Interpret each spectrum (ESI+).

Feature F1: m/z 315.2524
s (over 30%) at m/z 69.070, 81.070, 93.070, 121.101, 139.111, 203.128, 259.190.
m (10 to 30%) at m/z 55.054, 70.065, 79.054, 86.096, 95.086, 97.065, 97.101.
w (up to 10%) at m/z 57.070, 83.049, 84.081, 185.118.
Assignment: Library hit: Dibutyl sebacate; C18H34O4; [M+H]+; CCCCOC(=O)CCCCCCCCC(=O)OCCCC. Elutes at 156 s.
Peaks: 259.190: C14H27O4+ (*OC(=O)CCCCCCCCC(=O)OCCCC); 203.128: C10H19O4+; 185.118: C10H17O3+; 139.111: C9H15O+; 121.101: C9H13+; 97.101: C7H13+; 97.065: C6H9O+; 95.086: C7H11+; 93.070: C7H9+; 83.049: C5H7O+; 81.070: C6H9+; 79.054: C6H7+; 69.070: C5H9+; 57.070: C4H9+ (*CCCC); 55.054: C4H7+

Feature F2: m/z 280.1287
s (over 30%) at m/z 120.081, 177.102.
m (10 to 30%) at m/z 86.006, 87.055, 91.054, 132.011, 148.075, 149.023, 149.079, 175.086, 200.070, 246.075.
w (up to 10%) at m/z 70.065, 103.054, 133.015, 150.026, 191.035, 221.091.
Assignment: C13H18N3O4+; most likely C13H17N3O4 as [M+H]+. No structure assigned. Elutes at 156 s.
Peaks: 200.070: C12H10NO2+ loss of CH8N2O2; 177.102: C10H13N2O+; 175.086: C10H11N2O+; 149.023: C8H5O3+; 148.075: C9H10NO+; 120.081: C8H10N+; 103.054: C8H7+; 91.054: C7H7+; 87.055: C3H7N2O+; 70.065: C4H8N+

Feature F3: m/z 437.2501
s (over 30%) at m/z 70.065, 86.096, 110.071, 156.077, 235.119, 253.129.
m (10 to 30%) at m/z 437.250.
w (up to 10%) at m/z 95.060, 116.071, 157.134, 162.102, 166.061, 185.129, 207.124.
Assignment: C20H33N6O5+; most likely C20H32N6O5 as [M+H]+. No structure assigned. Elutes at 155 s.
Peaks: 437.250: precursor; 253.129: C11H17N4O3+; 235.119: C11H15N4O2+; 207.124: C10H15N4O+; 166.061: C7H8N3O2+; 157.134: C8H17N2O+; 156.077: C6H10N3O2+; 110.071: C5H8N3+; 86.096: C5H12N+; 70.065: C4H8N+
Structure candidates for C20H32N6O5 [M+H]+, most likely first: 0.08 CCC(C)C(NC(=O)C(C)N)C(=O)N1CCCC1C(=O)NC(Cc1cnc[nH]1)C(=O)O (in silico); 0.07 CC(C)CC(NC(=O)C(C)N)C(=O)N1CCCC1C(=O)NC(Cc1cnc[nH]1)C(=O)O (in silico); 0.85 something else

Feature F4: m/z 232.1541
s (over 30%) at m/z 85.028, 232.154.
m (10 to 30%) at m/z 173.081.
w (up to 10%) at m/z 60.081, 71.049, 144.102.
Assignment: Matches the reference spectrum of CAR 4:0: C11H22NO4, ion [M]+. Elutes at 157 s.
Peaks: 232.154: precursor; 173.081: C8H13O4+ loss of C3H9N; 144.102: C7H14NO2+ loss of C4H8O2; 85.028: C4H5O2+; 71.049: C4H7O+; 60.081: C3H10N+

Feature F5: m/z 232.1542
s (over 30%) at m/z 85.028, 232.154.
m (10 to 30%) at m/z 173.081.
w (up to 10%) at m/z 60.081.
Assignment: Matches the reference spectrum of CAR 4:0: C11H22NO4, ion [M]+. Elutes at 153 s.
Peaks: 232.154: precursor; 173.081: C8H13O4+ loss of C3H9N; 85.028: C4H5O2+; 60.081: C3H10N+

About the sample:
Sample origin: Mus musculus
Acquired on: Q Exactive
Sample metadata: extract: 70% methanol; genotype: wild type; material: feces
Project: BAAT knockout mouse metabolome
MassIVE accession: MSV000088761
